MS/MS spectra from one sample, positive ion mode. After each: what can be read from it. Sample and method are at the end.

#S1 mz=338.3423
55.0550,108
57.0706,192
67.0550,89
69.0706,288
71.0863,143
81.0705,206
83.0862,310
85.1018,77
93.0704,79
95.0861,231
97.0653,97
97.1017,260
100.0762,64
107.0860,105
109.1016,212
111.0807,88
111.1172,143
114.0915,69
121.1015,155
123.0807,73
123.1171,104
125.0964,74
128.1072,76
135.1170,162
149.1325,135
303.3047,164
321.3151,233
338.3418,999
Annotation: C22H43NO, seen as [M+H]+: FA 22:1 amide. The chain is known only by its carbons and double bonds. (fatty acid amide). tR 776 s.
Fragment ions: 55.0550 C4H7+ | 57.0706 C4H9+ | 67.0550 C5H7+ | 69.0706 C5H9+ | 71.0863 C5H11+ | 81.0705 C6H9+ | 83.0862 C6H11+ | 85.1018 C6H13+ | 93.0704 C7H9+ | 95.0861 C7H11+ | 97.0653 C6H9O+ | 97.1017 C7H13+ | 100.0762 C5H10NO+ | 107.0860 C8H11+ | 109.1016 C8H13+ | 111.0807 C7H11O+ | 111.1172 C8H15+ | 114.0915 C6H12NO+ | 121.1015 C9H13+ | 123.1171 C9H15+ | 125.0964 C8H13O+ | 128.1072 C7H14NO+ | 135.1170 C10H15+ | 149.1325 C11H17+ loss of C11H27NO | 303.3047 C22H39+ loss of H2O + NH3 | 321.3151 C22H41O+ loss of NH3 | 338.3418 C22H44NO+ precursor

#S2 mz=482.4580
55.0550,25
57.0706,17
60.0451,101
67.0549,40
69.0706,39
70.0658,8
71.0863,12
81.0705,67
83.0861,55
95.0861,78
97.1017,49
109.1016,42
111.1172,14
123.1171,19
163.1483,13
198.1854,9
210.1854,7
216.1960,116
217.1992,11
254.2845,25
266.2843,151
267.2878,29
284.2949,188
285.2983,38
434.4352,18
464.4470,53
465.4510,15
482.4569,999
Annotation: Ion formula C30H60NO3+; adduct and structure open. Likely class: Sphingolipids. tR 777 s.
Fragment ions: 55.0550 C4H7+ | 57.0706 C4H9+ | 60.0451 C2H6NO+ | 67.0549 C5H7+ | 69.0706 C5H9+ | 70.0658 C4H8N+ | 71.0863 C5H11+ | 81.0705 C6H9+ | 83.0861 C6H11+ | 95.0861 C7H11+ | 97.1017 C7H13+ | 109.1016 C8H13+ | 111.1172 C8H15+ | 123.1171 C9H15+ | 163.1483 C12H19+ | 198.1854 C12H24NO+ | 216.1960 C12H26NO2+ | 254.2845 C17H36N+ | 266.2843 C18H36N+ | 284.2949 C18H38NO+ loss of C12H22O2 | 434.4352 C29H56NO+ loss of CH4O2 | 464.4470 C30H58NO2+ loss of H2O | 482.4569 C30H60NO3+ precursor

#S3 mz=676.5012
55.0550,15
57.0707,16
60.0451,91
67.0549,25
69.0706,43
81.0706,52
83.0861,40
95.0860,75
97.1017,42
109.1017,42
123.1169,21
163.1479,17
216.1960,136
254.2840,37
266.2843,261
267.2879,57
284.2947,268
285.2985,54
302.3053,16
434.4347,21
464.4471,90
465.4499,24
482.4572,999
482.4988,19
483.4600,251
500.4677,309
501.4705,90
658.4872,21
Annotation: Ion C36H70NO10+, likely [M+H]+ of C36H69NO10; structure open. tR 777 s.
Fragment ions: 60.0451 C2H6NO+ | 69.0706 C5H9+ | 81.0706 C6H9+ | 83.0861 C6H11+ | 95.0860 C7H11+ | 97.1017 C7H13+ | 109.1017 C8H13+ | 216.1960 C12H26NO2+ | 266.2843 C18H36N+ | 284.2947 C18H38NO+ | 464.4471 C30H58NO2+ | 482.4572 C30H60NO3+ loss of C6H10O7 | 500.4677 C30H62NO4+ loss of C6H8O6
Chance of each structure for C36H69NO10 [M+H]+: CCCCCCCCCCCCCCCC(O)C(COC1OC(C(=O)O)C(O)C(O)C1O)NC(=O)C(O)CCCCCCCCCC (in silico): 19% | not listed: 81%

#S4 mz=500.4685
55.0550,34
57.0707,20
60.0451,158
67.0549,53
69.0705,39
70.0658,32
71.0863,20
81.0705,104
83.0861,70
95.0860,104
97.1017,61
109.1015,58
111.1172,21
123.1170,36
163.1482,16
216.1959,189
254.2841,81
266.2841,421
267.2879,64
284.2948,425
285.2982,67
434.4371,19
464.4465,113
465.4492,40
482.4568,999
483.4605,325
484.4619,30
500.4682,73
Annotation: Ion formula C30H62NO4+; adduct and structure open. Likely class: Sphingolipids. tR 777 s.
Fragment ions: 60.0451 C2H6NO+ | 67.0549 C5H7+ | 81.0705 C6H9+ | 83.0861 C6H11+ | 95.0860 C7H11+ | 97.1017 C7H13+ | 109.1015 C8H13+ | 216.1959 C12H26NO2+ | 254.2841 C17H36N+ | 266.2841 C18H36N+ | 284.2948 C18H38NO+ | 464.4465 C30H58NO2+ loss of 2 H2O | 482.4568 C30H60NO3+ loss of H2O | 500.4682 C30H62NO4+ precursor

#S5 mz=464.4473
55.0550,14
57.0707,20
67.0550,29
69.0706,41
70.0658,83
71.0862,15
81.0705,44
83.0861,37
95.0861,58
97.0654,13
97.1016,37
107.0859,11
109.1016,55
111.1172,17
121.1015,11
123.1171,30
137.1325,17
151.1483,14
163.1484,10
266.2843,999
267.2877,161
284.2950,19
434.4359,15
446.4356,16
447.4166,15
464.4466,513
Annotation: Ion formula C30H58NO2+; adduct and structure open. Another ion of the same compound would help confirm this. tR 777 s.
Fragment ions: 69.0706 C5H9+ | 70.0658 C4H8N+ | 81.0705 C6H9+ | 95.0861 C7H11+ | 109.1016 C8H13+ | 266.2843 C18H36N+ loss of C12H22O2 | 464.4466 C30H58NO2+ precursor

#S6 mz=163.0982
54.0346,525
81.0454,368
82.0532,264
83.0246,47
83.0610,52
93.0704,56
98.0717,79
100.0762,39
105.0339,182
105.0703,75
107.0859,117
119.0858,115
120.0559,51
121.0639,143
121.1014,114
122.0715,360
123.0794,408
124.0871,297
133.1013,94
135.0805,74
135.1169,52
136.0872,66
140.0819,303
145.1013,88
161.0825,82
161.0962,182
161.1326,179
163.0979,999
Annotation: Ion formula C8H11N4+; adduct and structure open. tR 778 s.
Fragment ions: 54.0346 C3H4N+ loss of C5H7N3 | 81.0454 C4H5N2+ loss of C4H6N2 | 83.0610 C4H7N2+ loss of C4H4N2 | 98.0717 C4H8N3+ loss of C4H3N | 120.0559 C6H6N3+ loss of C2H5N | 121.0639 C6H7N3+• | 122.0715 C6H8N3+ loss of C2H3N | 123.0794 C6H9N3+• | 124.0871 C6H10N3+ loss of C2HN | 136.0872 C7H10N3+ loss of HCN | 163.0979 C8H11N4+ precursor

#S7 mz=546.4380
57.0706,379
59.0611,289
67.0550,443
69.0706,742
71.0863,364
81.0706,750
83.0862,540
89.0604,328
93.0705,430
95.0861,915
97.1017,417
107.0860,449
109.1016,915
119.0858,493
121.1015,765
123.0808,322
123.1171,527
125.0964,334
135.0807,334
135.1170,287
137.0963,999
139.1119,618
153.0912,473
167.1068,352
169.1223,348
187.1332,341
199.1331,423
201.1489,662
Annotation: Ion C30H60NO7+, likely [M+NH4]+ of C30H56O7; structure open. Likely class: Fatty Acyls. tR 781 s.
Fragment ions: 57.0706 C4H9+ | 67.0550 C5H7+ | 69.0706 C5H9+ | 71.0863 C5H11+ | 81.0706 C6H9+ | 83.0862 C6H11+ | 93.0705 C7H9+ | 95.0861 C7H11+ | 97.1017 C7H13+ | 107.0860 C8H11+ | 109.1016 C8H13+ | 119.0858 C9H11+ | 121.1015 C9H13+ | 123.0808 C8H11O+ | 123.1171 C9H15+ | 125.0964 C8H13O+ | 135.0807 C9H11O+ | 135.1170 C10H15+ | 137.0963 C9H13O+ | 139.1119 C9H15O+ | 153.0912 C9H13O2+ | 167.1068 C10H15O2+ | 169.1223 C10H17O2+ | 187.1332 C10H19O3+ | 199.1331 C11H19O3+ | 201.1489 C11H21O3+

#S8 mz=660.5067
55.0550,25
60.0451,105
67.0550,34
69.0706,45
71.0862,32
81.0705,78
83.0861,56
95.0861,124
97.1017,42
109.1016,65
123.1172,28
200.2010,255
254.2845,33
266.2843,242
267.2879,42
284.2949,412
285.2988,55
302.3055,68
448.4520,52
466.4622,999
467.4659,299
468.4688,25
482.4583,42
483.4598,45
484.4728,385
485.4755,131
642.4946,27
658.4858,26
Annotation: Ion C36H70NO9+, likely [M+H]+ of C36H69NO9; structure open. Likely class: Sphingolipids. tR 781 s.
Fragment ions: 60.0451 C2H6NO+ | 69.0706 C5H9+ | 81.0705 C6H9+ | 83.0861 C6H11+ | 95.0861 C7H11+ | 97.1017 C7H13+ | 109.1016 C8H13+ | 200.2010 C12H26NO+ | 266.2843 C18H36N+ | 284.2949 C18H38NO+ | 302.3055 C18H40NO2+ | 448.4520 C30H58NO+ | 466.4622 C30H60NO2+ loss of C6H10O7 | 482.4583 C30H60NO3+ loss of C6H10O6 | 483.4598 C34H59O+ loss of C2H11NO8 | 484.4728 C30H62NO3+ loss of C6H8O6
Chance of each structure for C36H69NO9 [M+H]+: CCCCCCCCCCCCCCCC(O)C(COC1OC(C(=O)O)C(O)C(O)C1O)NC(=O)CCCCCCCCCCC (in silico): 20% | not listed: 80%

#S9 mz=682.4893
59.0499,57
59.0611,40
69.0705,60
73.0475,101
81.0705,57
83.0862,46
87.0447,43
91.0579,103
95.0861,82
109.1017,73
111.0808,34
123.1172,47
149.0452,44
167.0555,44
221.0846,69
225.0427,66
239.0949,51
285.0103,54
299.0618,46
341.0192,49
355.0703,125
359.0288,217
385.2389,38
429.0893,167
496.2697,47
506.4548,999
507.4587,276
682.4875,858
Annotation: Ion C36H69NNaO9+, likely [M+Na]+ of C36H69NO9; structure open. Likely class: Sphingolipids. Another ion of the same compound would help confirm this. tR 782 s.
Fragment ions: 59.0499 C3H7O+ | 69.0705 C5H9+ | 81.0705 C6H9+ | 83.0862 C6H11+ | 87.0447 C4H7O2+ | 95.0861 C7H11+ | 109.1017 C8H13+ | 123.1172 C9H15+ | 149.0452 C5H9O5+ | 167.0555 C5H11O6+ | 506.4548 C30H61NNaO3+ loss of C6H8O6 | 682.4875 C36H69NNaO9+ precursor

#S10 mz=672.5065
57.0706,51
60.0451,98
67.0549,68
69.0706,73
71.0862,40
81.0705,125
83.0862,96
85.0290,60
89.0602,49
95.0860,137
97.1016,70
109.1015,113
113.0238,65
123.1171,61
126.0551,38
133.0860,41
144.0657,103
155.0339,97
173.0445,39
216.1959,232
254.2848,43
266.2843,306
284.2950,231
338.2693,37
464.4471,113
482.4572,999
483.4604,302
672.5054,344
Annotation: Ion formula C37H70NO9+; adduct and structure open. Another ion of the same compound would help confirm this. tR 786 s.
Fragment ions: 57.0706 C4H9+ | 60.0451 C2H6NO+ | 67.0549 C5H7+ | 69.0706 C5H9+ | 81.0705 C6H9+ | 83.0862 C6H11+ | 85.0290 C4H5O2+ | 95.0860 C7H11+ | 97.1016 C7H13+ | 109.1015 C8H13+ | 113.0238 C5H5O3+ | 123.1171 C9H15+ | 144.0657 C6H10NO3+ | 155.0339 C7H7O4+ | 216.1959 C12H26NO2+ | 254.2848 C17H36N+ | 266.2843 C18H36N+ | 284.2950 C18H38NO+ | 464.4471 C30H58NO2+ | 482.4572 C30H60NO3+ loss of C7H10O6 | 672.5054 C37H70NO9+ precursor

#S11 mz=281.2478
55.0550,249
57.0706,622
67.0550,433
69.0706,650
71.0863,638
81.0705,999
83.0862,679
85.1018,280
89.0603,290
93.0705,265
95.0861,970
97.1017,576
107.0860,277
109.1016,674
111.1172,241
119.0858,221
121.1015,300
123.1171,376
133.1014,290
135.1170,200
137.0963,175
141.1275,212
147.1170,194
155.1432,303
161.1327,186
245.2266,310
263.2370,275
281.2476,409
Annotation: Ion formula C18H33O2+; adduct and structure open. tR 787 s.
Fragment ions: 55.0550 C4H7+ | 57.0706 C4H9+ | 67.0550 C5H7+ | 69.0706 C5H9+ | 71.0863 C5H11+ | 81.0705 C6H9+ | 83.0862 C6H11+ loss of C12H22O2 | 85.1018 C6H13+ loss of C12H20O2 | 93.0705 C7H9+ loss of C11H24O2 | 95.0861 C7H11+ loss of C11H22O2 | 97.1017 C7H13+ loss of C11H20O2 | 107.0860 C8H11+ loss of C10H22O2 | 109.1016 C8H13+ loss of C10H20O2 | 111.1172 C8H15+ loss of C10H18O2 | 119.0858 C9H11+ loss of C9H22O2 | 121.1015 C9H13+ loss of C9H20O2 | 123.1171 C9H15+ loss of C9H18O2 | 133.1014 C10H13+ loss of C8H20O2 | 135.1170 C10H15+ loss of C8H18O2 | 137.0963 C9H13O+ loss of C9H20O | 141.1275 C9H17O+ loss of C9H16O | 147.1170 C11H15+ loss of C7H18O2 | 155.1432 C10H19O+ loss of C8H14O | 245.2266 C18H29+ loss of 2 H2O | 263.2370 C18H31O+ loss of H2O | 281.2476 C18H33O2+ precursor

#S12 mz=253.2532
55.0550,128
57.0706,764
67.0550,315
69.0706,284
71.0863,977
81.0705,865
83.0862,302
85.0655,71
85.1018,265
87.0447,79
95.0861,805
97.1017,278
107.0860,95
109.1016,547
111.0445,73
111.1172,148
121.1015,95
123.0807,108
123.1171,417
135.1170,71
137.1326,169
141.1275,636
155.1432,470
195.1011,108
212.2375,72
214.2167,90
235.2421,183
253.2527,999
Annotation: Ion formula C17H33O+; adduct and structure open. Likely class: Fatty Acyls. tR 789 s.
Fragment ions: 55.0550 C4H7+ loss of C13H26O | 57.0706 C4H9+ loss of C13H24O | 67.0550 C5H7+ loss of C12H26O | 69.0706 C5H9+ loss of C12H24O | 71.0863 C5H11+ loss of C12H22O | 81.0705 C6H9+ loss of C11H24O | 83.0862 C6H11+ loss of C11H22O | 85.0655 C5H9O+ loss of C12H24 | 85.1018 C6H13+ loss of C11H20O | 95.0861 C7H11+ loss of C10H22O | 97.1017 C7H13+ loss of C10H20O | 107.0860 C8H11+ loss of C9H22O | 109.1016 C8H13+ loss of C9H20O | 111.1172 C8H15+ loss of C9H18O | 121.1015 C9H13+ loss of C8H20O | 123.1171 C9H15+ loss of C8H18O | 135.1170 C10H15+ loss of C7H18O | 137.1326 C10H17+ loss of C7H16O | 141.1275 C9H17O+ loss of C8H16 | 155.1432 C10H19O+ loss of C7H14 | 235.2421 C17H31+ loss of H2O | 253.2527 C17H33O+ precursor

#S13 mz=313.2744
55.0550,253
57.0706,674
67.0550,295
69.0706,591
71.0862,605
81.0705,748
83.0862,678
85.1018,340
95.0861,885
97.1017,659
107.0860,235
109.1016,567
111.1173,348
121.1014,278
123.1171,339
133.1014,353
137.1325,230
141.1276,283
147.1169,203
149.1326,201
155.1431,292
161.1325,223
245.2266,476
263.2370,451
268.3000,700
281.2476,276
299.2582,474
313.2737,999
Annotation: Ion formula C19H37O3+; adduct and structure open. Likely class: Fatty Acyls. tR 789 s.
Fragment ions: 55.0550 C4H7+ | 57.0706 C4H9+ | 67.0550 C5H7+ | 69.0706 C5H9+ | 71.0862 C5H11+ | 81.0705 C6H9+ | 83.0862 C6H11+ | 85.1018 C6H13+ | 95.0861 C7H11+ | 97.1017 C7H13+ | 107.0860 C8H11+ | 109.1016 C8H13+ | 111.1173 C8H15+ | 121.1014 C9H13+ loss of C10H24O3 | 123.1171 C9H15+ loss of C10H22O3 | 133.1014 C10H13+ loss of C9H24O3 | 137.1325 C10H17+ loss of C9H20O3 | 141.1276 C9H17O+ loss of C10H20O2 | 147.1169 C11H15+ loss of C8H22O3 | 149.1326 C11H17+ loss of C8H20O3 | 155.1431 C10H19O+ loss of C9H18O2 | 161.1325 C12H17+ loss of C7H20O3 | 245.2266 C18H29+ loss of CH8O3 | 263.2370 C18H31O+ loss of CH6O2 | 281.2476 C18H33O2+ loss of CH4O | 299.2582 C18H35O3+ loss of CH2 | 313.2737 C19H37O3+ precursor

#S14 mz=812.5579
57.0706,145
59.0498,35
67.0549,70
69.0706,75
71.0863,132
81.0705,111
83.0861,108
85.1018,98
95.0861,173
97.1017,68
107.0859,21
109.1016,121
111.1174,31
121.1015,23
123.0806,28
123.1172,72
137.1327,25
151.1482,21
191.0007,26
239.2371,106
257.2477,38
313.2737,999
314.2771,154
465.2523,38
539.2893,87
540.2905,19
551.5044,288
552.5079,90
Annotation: SQDG 16:0_16:0, C41H78O12S, [M+NH4]+; sulfoquinovosyldiacylglycerol by its class-specific fragments. Branching and the place of the chain on the backbone are not determined. tR 794 s.
Fragment ions: 57.0706 C4H9+ | 67.0549 C5H7+ | 69.0706 C5H9+ | 71.0863 C5H11+ | 81.0705 C6H9+ | 83.0861 C6H11+ | 85.1018 C6H13+ | 95.0861 C7H11+ | 97.1017 C7H13+ | 109.1016 C8H13+ | 123.1172 C9H15+ | 239.2371 C16H31O+ | 313.2737 C19H37O3+ | 539.2893 C25H47O10S+ | 551.5044 C35H67O4+

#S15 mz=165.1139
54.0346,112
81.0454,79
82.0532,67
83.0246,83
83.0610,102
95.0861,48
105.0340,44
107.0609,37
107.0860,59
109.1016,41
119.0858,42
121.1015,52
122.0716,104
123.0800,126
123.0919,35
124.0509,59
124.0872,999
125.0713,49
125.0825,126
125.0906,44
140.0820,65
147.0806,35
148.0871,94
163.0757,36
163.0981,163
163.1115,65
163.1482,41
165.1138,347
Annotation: Ion formula C8H13N4+; adduct and structure open. tR 794 s.
Fragment ions: 54.0346 C3H4N+ loss of C5H9N3 | 81.0454 C4H5N2+ loss of C4H8N2 | 83.0610 C4H7N2+ loss of C4H6N2 | 122.0716 C6H8N3+ loss of C2H5N | 123.0800 C6H9N3+• | 124.0872 C6H10N3+ loss of C2H3N | 125.0825 C5H9N4+ loss of C3H4 | 148.0871 C8H10N3+ loss of NH3 | 165.1138 C8H13N4+ precursor

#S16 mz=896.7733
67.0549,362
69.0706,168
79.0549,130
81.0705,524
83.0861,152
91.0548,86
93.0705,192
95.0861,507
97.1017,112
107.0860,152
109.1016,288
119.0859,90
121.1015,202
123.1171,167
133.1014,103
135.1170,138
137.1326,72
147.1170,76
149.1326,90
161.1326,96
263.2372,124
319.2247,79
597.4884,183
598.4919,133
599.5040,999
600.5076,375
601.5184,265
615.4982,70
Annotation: Level 3: TG 54:6 | C57H98O6 | [M+NH4]+. tR 799 s.
Fragment ions: 67.0549 C5H7+ | 69.0706 C5H9+ | 79.0549 C6H7+ | 81.0705 C6H9+ | 83.0861 C6H11+ | 91.0548 C7H7+ | 93.0705 C7H9+ | 95.0861 C7H11+ | 97.1017 C7H13+ | 107.0860 C8H11+ | 109.1016 C8H13+ | 119.0859 C9H11+ | 121.1015 C9H13+ | 123.1171 C9H15+ | 133.1014 C10H13+ | 135.1170 C10H15+ | 137.1326 C10H17+ | 147.1170 C11H15+ | 149.1326 C11H17+ | 161.1326 C12H17+ | 263.2372 C18H31O+ | 597.4884 C39H65O4+ | 599.5040 C39H67O4+ | 601.5184 C39H69O4+ | 615.4982 C39H67O5+

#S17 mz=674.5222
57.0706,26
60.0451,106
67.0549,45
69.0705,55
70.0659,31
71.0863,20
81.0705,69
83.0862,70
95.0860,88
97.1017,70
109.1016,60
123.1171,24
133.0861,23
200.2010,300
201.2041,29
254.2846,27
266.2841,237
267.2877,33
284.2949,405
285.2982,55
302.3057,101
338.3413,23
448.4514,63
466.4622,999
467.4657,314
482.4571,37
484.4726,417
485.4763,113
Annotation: Ion C37H72NO9+, likely [M+H]+ of C37H71NO9; structure open. tR 799 s.
Fragment ions: 60.0451 C2H6NO+ | 67.0549 C5H7+ | 69.0705 C5H9+ | 81.0705 C6H9+ | 83.0862 C6H11+ | 95.0860 C7H11+ | 97.1017 C7H13+ | 109.1016 C8H13+ | 200.2010 C12H26NO+ | 266.2841 C18H36N+ | 284.2949 C18H38NO+ | 302.3057 C18H40NO2+ | 448.4514 C30H58NO+ | 466.4622 C30H60NO2+ | 484.4726 C30H62NO3+ loss of C7H10O6

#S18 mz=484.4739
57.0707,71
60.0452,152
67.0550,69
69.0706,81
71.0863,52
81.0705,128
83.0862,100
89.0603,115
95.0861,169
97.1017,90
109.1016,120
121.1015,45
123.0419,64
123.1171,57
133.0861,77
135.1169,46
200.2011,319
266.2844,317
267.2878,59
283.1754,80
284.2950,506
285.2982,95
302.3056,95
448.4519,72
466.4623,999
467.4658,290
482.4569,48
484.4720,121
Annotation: Ion formula C30H62NO3+; adduct and structure open. Likely class: Sphingolipids. Possibly an in-source product of S17. tR 800 s.
Fragment ions: 57.0707 C4H9+ | 60.0452 C2H6NO+ | 67.0550 C5H7+ | 69.0706 C5H9+ | 71.0863 C5H11+ | 81.0705 C6H9+ | 83.0862 C6H11+ | 95.0861 C7H11+ | 97.1017 C7H13+ | 109.1016 C8H13+ | 121.1015 C9H13+ | 123.1171 C9H15+ | 135.1169 C10H15+ | 200.2011 C12H26NO+ | 266.2844 C18H36N+ | 284.2950 C18H38NO+ | 302.3056 C18H40NO2+ loss of C12H22O | 448.4519 C30H58NO+ loss of 2 H2O | 466.4623 C30H60NO2+ loss of H2O | 484.4720 C30H62NO3+ precursor

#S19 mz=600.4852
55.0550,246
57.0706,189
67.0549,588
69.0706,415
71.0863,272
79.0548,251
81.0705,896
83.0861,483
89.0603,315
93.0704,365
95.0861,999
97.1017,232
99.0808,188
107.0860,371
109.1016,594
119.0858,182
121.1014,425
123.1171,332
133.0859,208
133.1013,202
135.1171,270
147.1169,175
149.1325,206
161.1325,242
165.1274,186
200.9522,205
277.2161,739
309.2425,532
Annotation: Ion C34H66NO7+, likely [M+NH4]+ of C34H62O7; structure open. tR 803 s.
Fragment ions: 55.0550 C4H7+ | 57.0706 C4H9+ | 67.0549 C5H7+ | 69.0706 C5H9+ | 71.0863 C5H11+ | 79.0548 C6H7+ | 81.0705 C6H9+ | 83.0861 C6H11+ | 93.0704 C7H9+ | 95.0861 C7H11+ | 97.1017 C7H13+ | 99.0808 C6H11O+ | 107.0860 C8H11+ | 109.1016 C8H13+ | 119.0858 C9H11+ | 121.1014 C9H13+ | 123.1171 C9H15+ | 133.1013 C10H13+ | 135.1171 C10H15+ | 147.1169 C11H15+ | 149.1325 C11H17+ | 161.1325 C12H17+ | 165.1274 C11H17O+ | 277.2161 C18H29O2+ | 309.2425 C19H33O3+

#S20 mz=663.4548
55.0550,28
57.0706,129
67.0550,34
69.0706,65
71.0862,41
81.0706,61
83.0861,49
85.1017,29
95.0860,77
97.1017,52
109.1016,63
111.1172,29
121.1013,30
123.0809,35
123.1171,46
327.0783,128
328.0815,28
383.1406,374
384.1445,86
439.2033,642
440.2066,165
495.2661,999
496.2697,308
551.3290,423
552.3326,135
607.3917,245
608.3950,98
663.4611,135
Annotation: C42H63O4P, [M+H]+: Tris(2,4-di-tert-butylphenyl)phosphate or an isomer (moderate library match). CC(C)(C)c1ccc(OP(=O)(Oc2ccc(C(C)(C)C)cc2C(C)(C)C)Oc2ccc(C(C)(C)C)cc2C(C)(C)C)c(C(C)(C)C)c1. tR 804 s.
Fragment ions: 327.0783 C18H16O4P+ | 383.1406 C22H24O4P+ | 439.2033 C26H32O4P+ | 495.2661 C30H40O4P+ loss of C12H24 | 551.3290 C34H48O4P+ loss of C8H16 | 607.3917 C38H56O4P+ loss of C4H8 | 663.4611 C42H64O4P+ precursor

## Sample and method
Listed for the study as a whole: Synechococcus, environmental samples
MS platform: Q Exactive HF-X
Preparation in this study: Solid-phase extracted (PPL) marine DOM samples; LC-MS/MS on Q Exactive HF-X, positive ionisation, MS2 acquisition.
Study design: Interlaboratory comparison of LC-MS analysis of marine dissolved organic matter and algal extracts. Runs are replicate injections of DOM samples and blanks from one lab in positive mode.
Sample metadata: method: positive mode, MS2, Q Exactive HF-X
Study: DOM Interlab-LCMS 2021 - lab 18
